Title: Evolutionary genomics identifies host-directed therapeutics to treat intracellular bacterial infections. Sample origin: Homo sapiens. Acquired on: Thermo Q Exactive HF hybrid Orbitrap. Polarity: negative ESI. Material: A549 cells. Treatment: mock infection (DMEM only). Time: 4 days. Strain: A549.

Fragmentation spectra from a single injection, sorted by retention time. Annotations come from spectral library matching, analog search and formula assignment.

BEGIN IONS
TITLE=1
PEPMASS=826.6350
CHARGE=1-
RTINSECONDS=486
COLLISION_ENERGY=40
78.9578 212
84.0903 24
140.0109 85 C2H7NO4P-
196.0376 34
253.2173 999 C16H29O2-
281.2486 537 C18H33O2-
365.3438 215
393.3739 324 C26H49O2-
397.1454 25
590.4256 32
710.6766 32
826.6369 242 C47H89NO8P- (precursor)
END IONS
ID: Level 3: PE 42:2 | C47H90NO8P | [M-H]-. Sum composition; the individual chains are not resolved.

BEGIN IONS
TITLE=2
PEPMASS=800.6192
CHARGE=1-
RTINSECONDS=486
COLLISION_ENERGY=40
78.9578 106
140.0111 51 C2H7NO4P-
253.2173 999 C16H29O2-
253.2483 24
281.2489 54 C18H33O2-
367.3580 355 C24H47O2-
367.4089 22
564.4046 40
800.6169 193 C45H87NO8P- (precursor)
END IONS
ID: Lipid: PE 16:1_24:0 (C45H88NO8P, [M-H]-). Chain lengths come from the fragments; sn-positions and double-bond positions are open.

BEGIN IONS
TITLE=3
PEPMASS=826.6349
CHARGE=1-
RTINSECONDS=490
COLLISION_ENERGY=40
78.9580 225 O3P-
109.1247 71
196.0389 101
253.2179 512
262.1825 72
279.2329 999 C18H31O2-
281.2485 324 C18H33O2-
301.7701 189
301.8121 208
316.8138 73
365.3431 120
367.3568 402 C24H47O2-
393.3757 202
826.6294 466 C47H89NO8P- (precursor)
END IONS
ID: Level 3: PE 18:2_24:0 | C47H90NO8P | [M-H]-.

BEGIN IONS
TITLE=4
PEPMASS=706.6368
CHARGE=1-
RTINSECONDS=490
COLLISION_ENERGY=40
57.0336 22
59.0125 643
235.2063 69 C16H27O-
301.8045 62
349.3475 85 C24H45O-
366.3739 36
367.3594 31
376.9031 22
392.3905 328
408.3875 39
598.5961 34
616.5981 24
646.6151 999 C42H80NO3- (loss of C2H4O2)
END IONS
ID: Ion formula C44H84NO5-; adduct and structure open. Class: Sphingolipids.

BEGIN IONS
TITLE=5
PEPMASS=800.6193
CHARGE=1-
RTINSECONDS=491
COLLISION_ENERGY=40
78.9578 96
140.0109 60 C2H7NO4P-
196.0379 36
253.1862 25
253.2173 999 C16H29O2-
253.2483 28
281.2483 28
301.7967 22
367.3584 366 C24H47O2-
564.4064 45
800.6205 176 C45H87NO8P- (precursor)
END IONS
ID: [M-H]- of PE 16:1_24:0, C45H88NO8P (rule-based lipid annotation). Chain lengths come from the fragments; sn-positions and double-bond positions are open.

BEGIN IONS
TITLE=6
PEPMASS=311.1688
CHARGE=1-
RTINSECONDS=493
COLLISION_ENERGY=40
171.1378 28 C10H19O2- (loss of C7H8OS)
183.0115 330 C8H7O3S- (loss of C9H20)
184.0201 34 C8H8O3S-•
197.0275 32 C9H9O3S- (loss of C8H18)
311.1685 999 C17H27O3S- (precursor)
END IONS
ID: Ion C17H27O3S-, likely [M-H]- of C17H28O3S; structure open. Class: Benzene and substituted derivatives.
Candidates for C17H28O3S [M-H]-, with the chance of each: 4-undecan-3-ylbenzenesulfonic acid, CCCCCCCCC(CC)c1ccc(S(=O)(=O)O)cc1 0.13 | 4-undecan-6-ylbenzenesulfonic acid, CCCCCC(CCCCC)c1ccc(S(=O)(=O)O)cc1 0.11 | C11-LAS, CCCCCCC(CCCC)c1ccc(S(=O)(=O)O)cc1 0.07 | 4-undecan-2-ylbenzenesulfonic acid, CCCCCCCCCC(C)c1ccc(S(=O)(=O)O)cc1 0.07 | none of these 0.62

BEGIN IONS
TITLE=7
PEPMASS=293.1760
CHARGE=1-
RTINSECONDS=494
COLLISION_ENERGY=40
71.0129 62 C3H3O2-
96.9589 152
99.0078 36
136.0883 202 C9H12O-•
177.0918 93 C11H13O2- (loss of C6H12O2)
192.1140 213
193.1589 370 C13H21O- (loss of C4H4O3)
205.1227 56 C13H17O2- (loss of C4H8O2)
209.2444 26
220.1462 454 C14H20O2-•
221.1541 999 C14H21O2- (loss of C3H4O2)
236.1049 673 C13H16O4-•
236.1299 43
249.1865 122 C16H25O2- (loss of CO2)
251.0369 31
293.1769 332 C17H25O4- (precursor)
END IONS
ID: Precursor ion composition C17H25O4-; no structure assigned.

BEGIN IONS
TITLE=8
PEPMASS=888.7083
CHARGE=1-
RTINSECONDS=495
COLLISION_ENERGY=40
61.9873 155
78.9577 242
252.2524 59
281.2489 999 C18H33O2-
301.7711 81
301.8098 84
337.3119 577
365.3430 238
814.6705 876 C47H93NO7P- (loss of C3H6O2)
END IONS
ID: Ion formula C50H99NO9P-; adduct and structure open. Class: Glycerophospholipids.

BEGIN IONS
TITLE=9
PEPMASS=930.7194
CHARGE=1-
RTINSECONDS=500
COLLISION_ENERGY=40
78.9579 132 O3P-
96.9591 70
255.2330 999 C16H31O2-
265.1477 140 C18H19NO-•
301.7660 81
301.8057 145
304.3612 37
324.0304 44
365.3405 54
393.3736 689 C26H49O2-
623.3482 44
856.6810 664 C49H95NO8P- (loss of C3H6O2)
END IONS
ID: Fragments are those of a phosphatidylcholine. Mass fits PC 16:0_26:1, C50H98NO8P, as [M+CH3COO]-. Double-bond positions are not determined.

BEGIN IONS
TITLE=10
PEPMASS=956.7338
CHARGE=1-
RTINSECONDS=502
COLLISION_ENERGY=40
78.9579 185
137.8316 34
168.0426 44 C4H11NO4P-
255.2331 104 C16H31O2-
281.2486 999 C18H33O2-
283.2645 87 C18H35O2-
291.1998 47
301.8019 53
391.3581 114 C26H47O2-
393.3740 449 C26H49O2-
419.3901 93
882.5127 65
882.6962 755 C51H97NO8P- (loss of C3H6O2)
END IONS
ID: Head-group and chain ions give phosphatidylcholine: PC 18:1_26:1, C52H100NO8P, [M+CH3COO]-.

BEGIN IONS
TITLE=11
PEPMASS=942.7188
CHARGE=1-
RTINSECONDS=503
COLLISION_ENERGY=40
78.9582 154 O3P-
255.2329 71 C16H31O2-
281.2490 991 C18H33O2-
301.7686 127
301.8104 214
390.1143 59
391.3596 124
393.3736 436 C26H49O2-
419.3900 135 C28H51O2-
502.0873 65
882.6985 999
END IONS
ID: Lipid: PC 18:1_26:1 (C52H100NO8P, [M+HCOO]-). Chain lengths come from the fragments; sn-positions and double-bond positions are open.

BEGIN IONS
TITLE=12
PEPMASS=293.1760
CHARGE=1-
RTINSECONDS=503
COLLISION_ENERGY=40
71.0128 54 C3H3O2-
96.9588 126
107.9534 24
136.0882 244 C9H12O-•
177.0914 77 C11H13O2- (loss of C6H12O2)
192.1148 197 C12H16O2-•
193.1590 412 C13H21O- (loss of C4H4O3)
205.1240 77 C13H17O2- (loss of C4H8O2)
220.1464 477 C14H20O2-•
221.1292 32
221.1543 999 C14H21O2- (loss of C3H4O2)
236.1052 732 C13H16O4-•
249.1870 149
293.1768 360 C17H25O4- (precursor)
END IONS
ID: The ion is best explained as C17H25O4-.

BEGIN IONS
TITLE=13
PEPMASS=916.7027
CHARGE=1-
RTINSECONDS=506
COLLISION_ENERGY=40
78.9580 107 O3P-
143.0102 78
152.1497 89
255.2326 495 C16H31O2-
281.2485 701 C18H33O2-
283.2658 99
301.7683 195
301.8093 355
365.3424 200 C24H45O2-
367.3595 262
393.3752 378
414.8797 74
856.6784 999 C49H95NO8P- (loss of C2H4O2)
865.7414 88
END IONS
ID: Fragments are those of a phosphatidylcholine. Mass fits PC 42:1, C50H98NO8P, as [M+HCOO]-.

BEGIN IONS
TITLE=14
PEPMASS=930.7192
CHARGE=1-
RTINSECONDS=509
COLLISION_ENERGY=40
78.9577 200
99.9748 37
152.9943 50
168.0425 73 C4H11NO4P-
224.0690 48 C7H15NO5P-
253.2171 654 C16H29O2-
255.2311 70
281.2485 999 C18H33O2-
367.3592 385
393.3739 71 C26H49O2-
395.3890 189 C26H51O2-
464.3581 41 C24H50NO7-
751.6636 47
856.6809 735 C49H95NO8P- (loss of C3H6O2)
END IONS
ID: Fragments are those of a phosphatidylcholine. Mass fits PC 42:1, C50H98NO8P, as [M+CH3COO]-.

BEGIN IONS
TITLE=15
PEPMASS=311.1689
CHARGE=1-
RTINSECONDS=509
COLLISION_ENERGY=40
82.9531 21
98.0233 28
130.1665 23
183.0112 427 C8H7O3S- (loss of C9H20)
184.0198 39
223.2073 52 C15H27O- (loss of C2O2S)
301.7875 112
311.1685 999 C17H27O3S- (precursor)
END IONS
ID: Ion C17H27O3S-, likely [M-H]- of C17H28O3S; structure open. Class: Benzene and substituted derivatives.
Candidates for C17H28O3S [M-H]-, with the chance of each: 4-undecan-3-ylbenzenesulfonic acid, CCCCCCCCC(CC)c1ccc(S(=O)(=O)O)cc1 0.13 | 4-undecan-6-ylbenzenesulfonic acid, CCCCCC(CCCCC)c1ccc(S(=O)(=O)O)cc1 0.11 | C11-LAS, CCCCCCC(CCCC)c1ccc(S(=O)(=O)O)cc1 0.07 | 4-undecan-2-ylbenzenesulfonic acid, CCCCCCCCCC(C)c1ccc(S(=O)(=O)O)cc1 0.07 | none of these 0.62

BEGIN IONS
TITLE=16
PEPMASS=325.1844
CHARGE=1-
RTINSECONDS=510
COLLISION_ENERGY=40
61.9872 90
69.8996 23
84.9739 27
183.0113 333 C8H7O3S- (loss of C10H22)
263.1667 30
301.7978 43
325.1848 999 C18H29O3S- (precursor)
END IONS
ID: Ion formula C18H29O3S-; adduct and structure open. Class: Benzene and substituted derivatives.

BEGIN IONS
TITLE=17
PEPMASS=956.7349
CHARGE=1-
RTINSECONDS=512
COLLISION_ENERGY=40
71.0356 90
78.9579 267
129.8844 102
175.1400 119
242.8503 122
253.2180 480
281.2488 774 C18H33O2-
301.7793 499
324.7446 117
393.3730 545 C26H49O2-
882.6975 999
END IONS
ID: [M+CH3COO]- of PC 18:1_26:1, C52H100NO8P (rule-based lipid annotation). Double-bond positions are not determined.

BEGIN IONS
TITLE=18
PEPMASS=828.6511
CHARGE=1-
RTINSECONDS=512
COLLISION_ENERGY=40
78.9580 339 O3P-
133.9148 106
140.9071 122
255.2330 261 C16H31O2-
281.0030 123
281.2501 601
283.2647 512 C18H35O2-
316.7046 115
365.3430 999 C24H45O2-
367.3564 210
393.3733 189 C26H49O2-
454.0599 116
684.9865 152
828.6514 208 C47H91NO8P- (precursor)
END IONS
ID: Ion C47H91NO8P-, likely [M-H]- of C47H92NO8P; structure open. Class: Glycerophospholipids.

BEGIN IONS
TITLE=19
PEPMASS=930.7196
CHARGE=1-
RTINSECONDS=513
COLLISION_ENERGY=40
78.8798 78
78.9579 135 O3P-
86.0249 79 C3H4NO2-
253.2167 999 C16H29O2-
281.2501 182
301.7792 308
395.3897 411 C26H51O2-
856.6801 629 C49H95NO8P- (loss of C3H6O2)
END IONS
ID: Head-group and chain ions give phosphatidylcholine: PC 16:1_26:0, C50H98NO8P, [M+CH3COO]-.

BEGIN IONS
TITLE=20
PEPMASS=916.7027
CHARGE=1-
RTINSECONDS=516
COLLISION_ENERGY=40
91.0982 146
133.1716 163
253.2164 999 C16H29O2-
278.7444 171
301.7797 567
324.9648 159
395.3872 306
646.9487 185
789.7999 163
856.6777 686 C49H95NO8P- (loss of C2H4O2)
END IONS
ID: phosphatidylcholine; PC 16:1_26:0; C50H98NO8P; [M+HCOO]-.

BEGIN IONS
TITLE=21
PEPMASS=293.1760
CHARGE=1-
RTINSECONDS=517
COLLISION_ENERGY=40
71.0128 65 C3H3O2-
79.9563 38
92.9873 38
96.9590 185
136.0879 185
177.0921 72 C11H13O2- (loss of C6H12O2)
192.1149 193 C12H16O2-•
193.1587 408 C13H21O- (loss of C4H4O3)
205.1235 78 C13H17O2- (loss of C4H8O2)
220.1461 532 C14H20O2-•
221.1320 22
221.1541 999 C14H21O2- (loss of C3H4O2)
236.1050 730 C13H16O4-•
249.1866 98
293.1772 463 C17H25O4- (precursor)
END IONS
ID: The ion is best explained as C17H25O4-.

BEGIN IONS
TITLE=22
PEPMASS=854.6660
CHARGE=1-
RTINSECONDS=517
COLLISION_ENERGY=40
65.9580 27
78.9582 123 O3P-
94.0281 28
121.8732 28
140.0115 48 C2H7NO4P-
281.2484 999 C18H33O2-
301.7893 248
391.3582 36
393.3735 381 C26H49O2-
532.6456 29
701.9246 29
854.6650 147 C49H93NO8P- (precursor)
END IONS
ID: Lipid: PE 18:1_26:1 (C49H94NO8P, [M-H]-). Double-bond positions are not determined.

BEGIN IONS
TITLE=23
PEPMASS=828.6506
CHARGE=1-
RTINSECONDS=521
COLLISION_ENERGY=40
61.9872 41
70.8855 21
78.9577 143
140.0105 58
253.2174 405 C16H29O2-
253.2446 37
281.2485 999 C18H33O2-
301.8053 55
337.8386 26
361.7825 24
367.3578 348 C24H47O2-
395.3885 146 C26H51O2-
564.4008 33
828.6473 172 C47H91NO8P- (precursor)
END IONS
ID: phosphatidylethanolamine; PE 42:1; C47H92NO8P; [M-H]-. Sum composition; the individual chains are not resolved.

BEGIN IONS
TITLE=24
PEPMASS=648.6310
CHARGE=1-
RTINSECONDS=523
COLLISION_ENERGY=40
57.0334 29
72.0692 27
72.0738 20
80.0257 16
235.2060 15
237.2218 142 C16H29O-
239.2388 11
263.2390 76
266.2493 40 C17H32NO-
298.2768 13
301.7719 12
301.8042 23
349.3474 175 C24H45O-
365.3763 23
366.3745 93 C24H48NO-
367.3571 74 C24H47O2-
392.3897 528 C26H50NO-
408.3838 47 C26H50NO2-
600.6107 45
616.6006 23
618.6197 52
648.6306 999 C42H82NO3- (precursor)
END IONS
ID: C42H83NO3, [M-H]-: Cer 42:1;O2 or an isomer (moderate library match). (ceramide)

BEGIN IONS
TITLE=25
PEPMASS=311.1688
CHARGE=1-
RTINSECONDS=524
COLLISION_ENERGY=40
115.0063 20
148.9153 21
177.8900 25
183.0113 407 C8H7O3S- (loss of C9H20)
184.0190 32
301.7847 38
311.1688 999 C17H27O3S- (precursor)
END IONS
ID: Ion C17H27O3S-, likely [M-H]- of C17H28O3S; structure open. Class: Benzene and substituted derivatives.
Candidates for C17H28O3S [M-H]-, with the chance of each: 4-undecan-3-ylbenzenesulfonic acid, CCCCCCCCC(CC)c1ccc(S(=O)(=O)O)cc1 0.13 | 4-undecan-6-ylbenzenesulfonic acid, CCCCCC(CCCCC)c1ccc(S(=O)(=O)O)cc1 0.11 | C11-LAS, CCCCCCC(CCCC)c1ccc(S(=O)(=O)O)cc1 0.07 | 4-undecan-2-ylbenzenesulfonic acid, CCCCCCCCCC(C)c1ccc(S(=O)(=O)O)cc1 0.07 | none of these 0.62
